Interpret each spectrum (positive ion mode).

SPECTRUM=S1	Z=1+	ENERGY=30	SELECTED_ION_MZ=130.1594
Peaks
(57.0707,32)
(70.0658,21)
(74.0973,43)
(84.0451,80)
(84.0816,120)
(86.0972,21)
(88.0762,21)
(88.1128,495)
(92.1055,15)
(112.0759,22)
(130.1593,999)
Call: Ion formula C8H20N+; adduct and structure open. Class: Organonitrogen compounds. RT = 40 s.
Peak assignments: 130.1593 precursor; 88.1128 C5H14N+ loss of C3H6; 86.0972 C5H12N+ loss of C3H8; 74.0973 C4H12N+ loss of C4H8; 57.0707 C4H9+ loss of C4H11N

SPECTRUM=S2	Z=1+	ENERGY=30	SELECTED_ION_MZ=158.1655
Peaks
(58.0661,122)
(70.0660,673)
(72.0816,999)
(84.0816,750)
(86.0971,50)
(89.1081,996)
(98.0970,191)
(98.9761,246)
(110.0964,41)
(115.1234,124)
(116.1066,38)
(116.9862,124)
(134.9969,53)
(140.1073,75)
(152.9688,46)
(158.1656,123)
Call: C8H20N3+; most likely C8H19N3 as [M+H]+. No structure assigned. RT = 44 s.
Peak assignments: 158.1656 precursor; 115.1234 C6H15N2+ loss of C2H5N; 98.0970 C6H12N+ loss of C2H8N2; 89.1081 C4H13N2+ loss of C4H7N; 86.0971 C5H12N+ loss of C3H8N2; 84.0816 C5H10N+ loss of C3H10N2; 72.0816 C4H10N+ loss of C4H10N2; 70.0660 C4H8N+ loss of C4H12N2; 58.0661 C3H8N+
Chance of each structure for C8H19N3 [M+H]+: 0.15 NCC=CCNCCCCN (in silico); 0.03 CNCCCNCC=CCN (in silico); 0.82 something else

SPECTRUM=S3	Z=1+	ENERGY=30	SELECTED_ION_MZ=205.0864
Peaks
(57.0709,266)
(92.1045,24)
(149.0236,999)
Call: Ion formula C12H13O3+; adduct and structure open. RT = 48 s.
Peak assignments: 149.0236 C8H5O3+ loss of C4H8; 57.0709 C4H9+
Chance of each structure for C12H14O4 [M+H-H2O]+: 0.30 Monobutyl phthalate, CCCCOC(=O)c1ccccc1C(=O)O; 0.08 Diethyl phthalate, CCOC(=O)c1ccccc1C(=O)OCC; 0.62 something else

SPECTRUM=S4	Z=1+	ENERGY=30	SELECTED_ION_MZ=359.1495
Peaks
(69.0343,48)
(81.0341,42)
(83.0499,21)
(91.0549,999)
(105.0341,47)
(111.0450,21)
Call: C20H23O6+; most likely C20H22O6 as [M+H]+. No structure assigned. RT = 45 s.
Peak assignments: 105.0341 C7H5O+; 91.0549 C7H7+; 81.0341 C5H5O+; 69.0343 C4H5O+
Chance of each structure for C20H22O6 [M+H]+: 0.30 OCC(O)C1OC(c2ccccc2)OC2COC(c3ccccc3)OC21; 0.04 OC1COC(c2ccccc2)OC2COC(c3ccccc3)OC2C1O; 0.03 OCC1OC(c2ccccc2)OC2C(CO)OC(c3ccccc3)OC12; 0.03 OCC1OC(c2ccccc2)OC1C1OC(c2ccccc2)OC1CO; 0.03 OCC1OC(c2ccccc2)OC(C2COC(c3ccccc3)O2)C1O; 0.57 something else

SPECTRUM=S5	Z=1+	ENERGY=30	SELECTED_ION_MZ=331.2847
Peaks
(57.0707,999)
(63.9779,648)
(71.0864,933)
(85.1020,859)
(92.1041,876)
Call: Ion formula C19H39O4+; adduct and structure open. RT = 41 s.
Peak assignments: 85.1020 C6H13+; 71.0864 C5H11+; 57.0707 C4H9+

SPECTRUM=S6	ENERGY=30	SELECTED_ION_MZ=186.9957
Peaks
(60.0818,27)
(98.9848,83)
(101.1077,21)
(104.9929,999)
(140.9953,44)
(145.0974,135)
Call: Unknown. RT = 41 s

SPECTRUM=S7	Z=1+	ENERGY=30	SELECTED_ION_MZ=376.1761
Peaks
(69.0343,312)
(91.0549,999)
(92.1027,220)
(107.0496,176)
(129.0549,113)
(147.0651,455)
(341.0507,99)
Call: C20H26NO6+; most likely C20H22O6 as [M+NH4]+. No structure assigned. RT = 45 s.
Peak assignments: 147.0651 C6H11O4+; 129.0549 C6H9O3+; 107.0496 C7H7O+; 91.0549 C7H7+; 69.0343 C4H5O+
Chance of each structure for C20H22O6 [M+NH4]+: 0.15 OCC(O)C1OC(c2ccccc2)OC2COC(c3ccccc3)OC21; 0.09 OCC1OC(c2ccccc2)OC2C(CO)OC(c3ccccc3)OC12; 0.06 OCC1OC(c2ccccc2)OCC(O)C2OC(c3ccccc3)OC12; 0.05 OC1COC(c2ccccc2)OCC2OC(c3ccccc3)OC2C1O; 0.05 OC1COC(c2ccccc2)OC(C2COC(c3ccccc3)O2)C1O; 0.60 something else

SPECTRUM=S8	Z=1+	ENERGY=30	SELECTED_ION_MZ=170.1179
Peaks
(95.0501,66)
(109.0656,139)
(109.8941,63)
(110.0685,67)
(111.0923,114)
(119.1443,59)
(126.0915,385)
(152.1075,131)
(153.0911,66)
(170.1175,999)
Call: Ion formula C9H16NO2+; adduct and structure open. RT = 42 s.
Peak assignments: 170.1175 precursor; 153.0911 C9H13O2+ loss of NH3; 152.1075 C9H14NO+ loss of H2O; 126.0915 C7H12NO+ loss of C2H4O; 109.0656 C7H9O+ loss of C2H7NO; 95.0501 C6H7O+ loss of C3H9NO

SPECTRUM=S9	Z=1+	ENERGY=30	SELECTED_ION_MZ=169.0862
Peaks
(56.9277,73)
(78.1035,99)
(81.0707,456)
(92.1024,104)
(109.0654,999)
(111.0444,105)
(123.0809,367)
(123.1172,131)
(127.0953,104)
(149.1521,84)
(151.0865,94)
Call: C9H13O3+; most likely C9H12O3 as [M+H]+. No structure assigned. RT = 43 s.
Peak assignments: 123.0809 C8H11O+ loss of CH2O2; 111.0444 C6H7O2+ loss of C3H6O; 109.0654 C7H9O+ loss of C2H4O2; 81.0707 C6H9+ loss of C3H4O3
Chance of each structure for C9H12O3 [M+H]+: 0.40 3-methyl-2-(3-oxobutyl)-2H-furan-5-one, CC(=O)CCC1OC(=O)C=C1C; 0.10 3,5-dimethyl-5-(2-oxopropyl)furan-2-one, CC(=O)CC1(C)C=C(C)C(=O)O1; 0.05 CC(=O)CCC1=C(C)COC1=O (in silico); 0.45 something else

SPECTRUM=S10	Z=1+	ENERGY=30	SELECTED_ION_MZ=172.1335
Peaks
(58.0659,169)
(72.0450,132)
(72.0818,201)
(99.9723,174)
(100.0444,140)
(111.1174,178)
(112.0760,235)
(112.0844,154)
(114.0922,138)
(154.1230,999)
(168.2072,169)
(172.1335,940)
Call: Ion formula C9H18NO2+; adduct and structure open. RT = 46 s.
Peak assignments: 172.1335 precursor; 154.1230 C9H16NO+ loss of H2O; 114.0922 C6H12NO+ loss of C3H6O; 112.0760 C6H10NO+ loss of C3H8O; 111.1174 C8H15+ loss of CH3NO2; 72.0818 C4H10N+; 72.0450 C3H6NO+; 58.0659 C3H8N+

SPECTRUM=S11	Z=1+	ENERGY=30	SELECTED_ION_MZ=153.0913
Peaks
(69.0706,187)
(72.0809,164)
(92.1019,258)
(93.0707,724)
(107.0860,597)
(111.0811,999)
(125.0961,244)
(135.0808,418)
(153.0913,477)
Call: Ion formula C9H13O2+; adduct and structure open. RT = 48 s.
Peak assignments: 153.0913 precursor; 135.0808 C9H11O+ loss of H2O; 125.0961 C8H13O+ loss of CO; 111.0811 C7H11O+ loss of C2H2O; 107.0860 C8H11+ loss of CH2O2; 93.0707 C7H9+ loss of C2H4O2; 69.0706 C5H9+ loss of C4H4O2

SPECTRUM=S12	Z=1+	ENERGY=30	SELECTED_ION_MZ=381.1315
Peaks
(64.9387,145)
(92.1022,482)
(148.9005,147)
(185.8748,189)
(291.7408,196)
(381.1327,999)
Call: No annotation. RT = 45 s

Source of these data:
Source: Homo sapiens
MS platform: Thermo Q Exactive Orbitrap
This injection: strain: A375; extract: methanol; material: melanoma cells; method: positive ion mode, C18 reversed phase; chromatography: Reversed phase; Phenomenex Kinetex C18 (30 x 2.1mm,1.7 um)
Dataset: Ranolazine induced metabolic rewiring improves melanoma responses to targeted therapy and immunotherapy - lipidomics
